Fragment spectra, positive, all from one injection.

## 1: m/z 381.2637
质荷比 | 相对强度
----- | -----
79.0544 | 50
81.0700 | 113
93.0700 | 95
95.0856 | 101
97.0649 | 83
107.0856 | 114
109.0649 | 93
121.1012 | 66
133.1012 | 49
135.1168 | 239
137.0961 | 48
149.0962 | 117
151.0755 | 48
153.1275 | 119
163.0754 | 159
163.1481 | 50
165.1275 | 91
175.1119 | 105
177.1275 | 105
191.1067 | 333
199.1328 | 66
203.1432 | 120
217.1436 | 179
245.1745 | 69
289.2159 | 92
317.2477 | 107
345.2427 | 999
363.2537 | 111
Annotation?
Best ion formula, uncertain: C22H37O5+. Retention time: 617 s.
Annotated peaks: 79.0544 C6H7+; 81.0700 C6H9+; 93.0700 C7H9+; 95.0856 C7H11+; 97.0649 C6H9O+; 107.0856 C8H11+; 109.0649 C7H9O+; 121.1012 C9H13+; 133.1012 C10H13+; 135.1168 C10H15+; 137.0961 C9H13O+; 149.0962 C10H13O+; 151.0755 C9H11O2+; 153.1275 C10H17O+; 163.0754 C10H11O2+; 163.1481 C12H19+; 165.1275 C11H17O+; 175.1119 C12H15O+; 177.1275 C12H17O+; 191.1067 C12H15O2+; 199.1328 C11H19O3+; 203.1432 C14H19O+; 217.1436 C11H21O4+; 245.1745 C13H25O4+; 289.2159 C19H29O2+ (C3H8O3 lost); 317.2477 C21H33O2+ (CH2O2 + H2O lost); 345.2427 C22H33O3+ (2 H2O lost); 363.2537 C22H35O4+ (H2O lost)

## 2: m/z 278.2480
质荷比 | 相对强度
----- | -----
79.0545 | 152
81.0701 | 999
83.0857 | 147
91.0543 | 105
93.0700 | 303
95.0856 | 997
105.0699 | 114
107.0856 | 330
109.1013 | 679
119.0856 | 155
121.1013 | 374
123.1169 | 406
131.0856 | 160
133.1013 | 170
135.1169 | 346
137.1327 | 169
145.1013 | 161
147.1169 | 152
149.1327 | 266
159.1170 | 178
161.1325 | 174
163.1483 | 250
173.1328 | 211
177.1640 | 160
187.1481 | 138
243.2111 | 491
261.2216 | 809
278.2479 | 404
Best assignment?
Composition C18H32NO+; not identified further. Retention time: 619 s.
Annotated peaks: 79.0545 C6H7+; 81.0701 C6H9+; 83.0857 C6H11+; 91.0543 C7H7+; 93.0700 C7H9+; 95.0856 C7H11+; 105.0699 C8H9+; 107.0856 C8H11+; 109.1013 C8H13+; 119.0856 C9H11+; 121.1013 C9H13+; 123.1169 C9H15+; 131.0856 C10H11+; 133.1013 C10H13+; 135.1169 C10H15+; 137.1327 C10H17+; 145.1013 C11H13+; 147.1169 C11H15+; 149.1327 C11H17+; 161.1325 C12H17+; 163.1483 C12H19+; 177.1640 C13H21+; 243.2111 C18H27+ (H2O + NH3 lost); 261.2216 C18H29O+ (NH3 lost); 278.2479 C18H32NO+ (precursor)

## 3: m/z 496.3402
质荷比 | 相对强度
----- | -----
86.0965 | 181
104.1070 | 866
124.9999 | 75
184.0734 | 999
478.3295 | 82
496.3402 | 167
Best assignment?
lysophosphatidylcholine; LPC 16:0; C24H50NO7P; [M+H]+. Retention time: 619 s.
Annotated peaks: 86.0965 C5H12N+; 104.1070 C5H14NO+; 124.9999 C2H6O4P+; 184.0734 C5H15NO4P+; 478.3295 C24H49NO6P+ (H2O lost); 496.3402 C24H51NO7P+ (precursor)

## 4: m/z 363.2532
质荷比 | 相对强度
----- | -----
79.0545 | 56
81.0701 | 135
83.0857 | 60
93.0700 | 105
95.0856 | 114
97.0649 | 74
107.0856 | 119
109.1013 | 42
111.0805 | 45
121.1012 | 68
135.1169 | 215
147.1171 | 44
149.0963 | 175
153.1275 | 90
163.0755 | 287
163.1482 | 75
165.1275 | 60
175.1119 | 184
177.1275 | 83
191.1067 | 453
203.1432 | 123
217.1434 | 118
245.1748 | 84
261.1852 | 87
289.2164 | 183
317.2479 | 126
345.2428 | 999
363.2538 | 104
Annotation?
Ion C22H35O4+, likely [M+H]+ of C22H34O4; structure open. Retention time: 618 s.
Annotated peaks: 79.0545 C6H7+; 81.0701 C6H9+; 83.0857 C6H11+; 93.0700 C7H9+; 95.0856 C7H11+; 97.0649 C6H9O+; 107.0856 C8H11+; 109.1013 C8H13+; 111.0805 C7H11O+; 121.1012 C9H13+; 135.1169 C10H15+; 147.1171 C11H15+; 149.0963 C10H13O+; 153.1275 C10H17O+; 163.0755 C10H11O2+; 163.1482 C12H19+; 165.1275 C11H17O+; 175.1119 C12H15O+; 177.1275 C12H17O+; 191.1067 C12H15O2+; 203.1432 C14H19O+; 217.1434 C11H21O4+; 245.1748 C13H25O4+; 261.1852 C17H25O2+; 289.2164 C19H29O2+ (C3H6O2 lost); 317.2479 C21H33O2+ (CH2O2 lost); 345.2428 C22H33O3+ (H2O lost); 363.2538 C22H35O4+ (precursor)

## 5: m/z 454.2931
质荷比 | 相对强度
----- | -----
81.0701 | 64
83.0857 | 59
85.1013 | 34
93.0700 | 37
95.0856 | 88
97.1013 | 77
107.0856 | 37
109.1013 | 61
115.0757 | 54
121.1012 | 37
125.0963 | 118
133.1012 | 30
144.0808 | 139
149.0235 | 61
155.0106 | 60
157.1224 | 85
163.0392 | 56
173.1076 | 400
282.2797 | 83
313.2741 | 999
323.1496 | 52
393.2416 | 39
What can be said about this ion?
Level 3: LPE 16:0 | C21H44NO7P | [M+H]+. Retention time: 618 s.
Annotated peaks: 81.0701 C6H9+; 83.0857 C6H11+; 95.0856 C7H11+; 97.1013 C7H13+; 109.1013 C8H13+; 115.0757 C6H11O2+; 125.0963 C8H13O+; 144.0808 C10H10N+; 149.0235 C8H5O3+; 155.0106 C3H8O5P+; 157.1224 C9H17O2+; 163.0392 C9H7O3+; 282.2797 C18H36NO+; 313.2741 C19H37O3+

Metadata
Source given for the study: environmental samples
Instrument: Q Exactive
Preparation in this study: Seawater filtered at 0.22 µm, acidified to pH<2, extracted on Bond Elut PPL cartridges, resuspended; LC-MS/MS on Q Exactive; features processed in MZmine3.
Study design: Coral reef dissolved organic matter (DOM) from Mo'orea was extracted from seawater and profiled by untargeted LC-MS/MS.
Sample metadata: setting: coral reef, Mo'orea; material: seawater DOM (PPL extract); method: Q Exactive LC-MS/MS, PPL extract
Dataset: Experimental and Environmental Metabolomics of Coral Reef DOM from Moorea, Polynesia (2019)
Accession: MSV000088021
